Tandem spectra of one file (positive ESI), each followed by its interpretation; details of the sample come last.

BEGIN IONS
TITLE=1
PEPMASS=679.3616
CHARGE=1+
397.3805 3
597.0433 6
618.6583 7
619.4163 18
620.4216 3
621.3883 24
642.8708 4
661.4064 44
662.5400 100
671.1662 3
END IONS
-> Unassigned. tR 757 s.

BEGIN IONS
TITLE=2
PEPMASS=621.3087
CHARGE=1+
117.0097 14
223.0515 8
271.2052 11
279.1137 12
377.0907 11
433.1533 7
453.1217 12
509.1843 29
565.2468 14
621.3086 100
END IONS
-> Ion C33H51O7P2+, likely [M+H]+ of C33H50O7P2; structure open. Class: Benzene and substituted derivatives. tR 781 s.
Ranked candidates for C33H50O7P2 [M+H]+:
  CC(C)(C)c1ccc(OP2OCC3(CO2)COP(=O)(Oc2ccc(C(C)(C)C)cc2C(C)(C)C)OC3)c(C(C)(C)C)c1 (0.30)
  CC(C)(C)c1ccc(OP2(=O)OCC3(CO2)COP(=O)(c2ccc(C(C)(C)C)cc2C(C)(C)C)OC3)c(C(C)(C)C)c1 (in silico) (0.04)
  something else (0.66)
Assigned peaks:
  223.0515 C11H12O3P+
  271.2052 C19H27O+
  279.1137 C15H20O3P+
  377.0907 C15H23O7P2+
  433.1533 C19H31O7P2+
  453.1217 C21H27O7P2+
  509.1843 C25H35O7P2+
  565.2468 C29H43O7P2+ (C4H8 lost)
  621.3086 C33H51O7P2+ precursor

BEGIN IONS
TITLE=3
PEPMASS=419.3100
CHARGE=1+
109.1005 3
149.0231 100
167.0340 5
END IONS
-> No annotation. tR 766 s.

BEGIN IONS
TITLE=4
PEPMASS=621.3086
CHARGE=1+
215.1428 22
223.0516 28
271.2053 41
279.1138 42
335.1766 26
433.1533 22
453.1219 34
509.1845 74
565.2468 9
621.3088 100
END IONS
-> Ion C33H51O7P2+, likely [M+H]+ of C33H50O7P2; structure open. Class: Benzene and substituted derivatives. tR 758 s.
Ranked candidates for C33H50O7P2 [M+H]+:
  CC(C)(C)c1ccc(OP2OCC3(CO2)COP(=O)(Oc2ccc(C(C)(C)C)cc2C(C)(C)C)OC3)c(C(C)(C)C)c1 (0.30)
  CC(C)(C)c1ccc(OP2(=O)OCC3(CO2)COP(=O)(c2ccc(C(C)(C)C)cc2C(C)(C)C)OC3)c(C(C)(C)C)c1 (in silico) (0.04)
  something else (0.66)
Assigned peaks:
  215.1428 C15H19O+
  223.0516 C11H12O3P+
  271.2053 C19H27O+
  279.1138 C15H20O3P+
  335.1766 C19H28O3P+
  433.1533 C19H31O7P2+
  453.1219 C21H27O7P2+
  509.1845 C25H35O7P2+
  565.2468 C29H43O7P2+ (C4H8 lost)
  621.3088 C33H51O7P2+ precursor

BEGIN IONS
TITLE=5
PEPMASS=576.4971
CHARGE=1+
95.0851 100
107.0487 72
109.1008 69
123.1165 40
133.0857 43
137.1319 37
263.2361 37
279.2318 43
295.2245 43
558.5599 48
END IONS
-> Ion C36H66NO4+, likely [M+NH4]+ of C36H62O4; structure open. tR 746 s.
Assigned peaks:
  95.0851 C7H11+
  107.0487 C7H7O+
  109.1008 C8H13+
  123.1165 C9H15+
  137.1319 C10H17+
  263.2361 C18H31O+
  279.2318 C18H31O2+

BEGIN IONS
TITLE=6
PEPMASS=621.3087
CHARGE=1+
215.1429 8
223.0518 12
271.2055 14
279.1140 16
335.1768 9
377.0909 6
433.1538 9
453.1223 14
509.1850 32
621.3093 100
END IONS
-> Ion C33H51O7P2+, likely [M+H]+ of C33H50O7P2; structure open. tR 746 s.
Ranked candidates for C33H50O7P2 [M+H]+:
  CC(C)(C)c1ccc(OP2OCC3(CO2)COP(=O)(Oc2ccc(C(C)(C)C)cc2C(C)(C)C)OC3)c(C(C)(C)C)c1 (0.30)
  CC(C)(C)c1ccc(OP2(=O)OCC3(CO2)COP(=O)(c2ccc(C(C)(C)C)cc2C(C)(C)C)OC3)c(C(C)(C)C)c1 (in silico) (0.04)
  something else (0.66)
Assigned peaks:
  215.1429 C15H19O+
  223.0518 C11H12O3P+
  271.2055 C19H27O+
  279.1140 C15H20O3P+
  335.1768 C19H28O3P+
  377.0909 C15H23O7P2+
  433.1538 C19H31O7P2+
  453.1223 C21H27O7P2+
  509.1850 C25H35O7P2+
  621.3093 C33H51O7P2+ precursor

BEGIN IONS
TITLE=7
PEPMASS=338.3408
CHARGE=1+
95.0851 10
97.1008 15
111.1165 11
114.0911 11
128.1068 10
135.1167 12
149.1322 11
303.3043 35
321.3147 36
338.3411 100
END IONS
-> Lipid FA 22:1 amide (C22H43NO, [M+H]+), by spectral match. tR 825 s.
Assigned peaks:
  97.1008 C7H13+
  111.1165 C8H15+
  114.0911 C6H12NO+
  128.1068 C7H14NO+
  135.1167 C10H15+
  149.1322 C11H17+
  303.3043 C22H39+ (H2O + NH3 lost)
  321.3147 C22H41O+ (NH3 lost)
  338.3411 C22H44NO+ precursor

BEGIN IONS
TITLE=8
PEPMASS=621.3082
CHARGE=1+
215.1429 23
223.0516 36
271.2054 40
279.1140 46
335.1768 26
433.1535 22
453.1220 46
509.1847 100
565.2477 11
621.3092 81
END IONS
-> Ion C33H51O7P2+, likely [M+H]+ of C33H50O7P2; structure open. Class: Benzene and substituted derivatives. tR 735 s.
Ranked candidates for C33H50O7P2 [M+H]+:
  CC(C)(C)c1ccc(OP2OCC3(CO2)COP(=O)(Oc2ccc(C(C)(C)C)cc2C(C)(C)C)OC3)c(C(C)(C)C)c1 (0.30)
  CC(C)(C)c1ccc(OP2(=O)OCC3(CO2)COP(=O)(c2ccc(C(C)(C)C)cc2C(C)(C)C)OC3)c(C(C)(C)C)c1 (in silico) (0.04)
  something else (0.66)
Assigned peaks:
  215.1429 C15H19O+
  223.0516 C11H12O3P+
  271.2054 C19H27O+
  279.1140 C15H20O3P+
  335.1768 C19H28O3P+
  433.1535 C19H31O7P2+
  453.1220 C21H27O7P2+
  509.1847 C25H35O7P2+
  565.2477 C29H43O7P2+ (C4H8 lost)
  621.3092 C33H51O7P2+ precursor

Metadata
Source: Homo sapiens
MS platform: LTQ Velos ETD
Study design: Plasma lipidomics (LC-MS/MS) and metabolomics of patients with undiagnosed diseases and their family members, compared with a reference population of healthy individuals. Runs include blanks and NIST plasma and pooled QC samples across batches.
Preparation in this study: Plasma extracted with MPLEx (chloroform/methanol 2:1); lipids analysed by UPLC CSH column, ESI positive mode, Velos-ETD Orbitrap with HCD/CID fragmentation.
Run details: method: LC-MS/MS lipidomics, positive mode; material: blood plasma; clinical group: undiagnosed disease network participant (proband or relative)
Title: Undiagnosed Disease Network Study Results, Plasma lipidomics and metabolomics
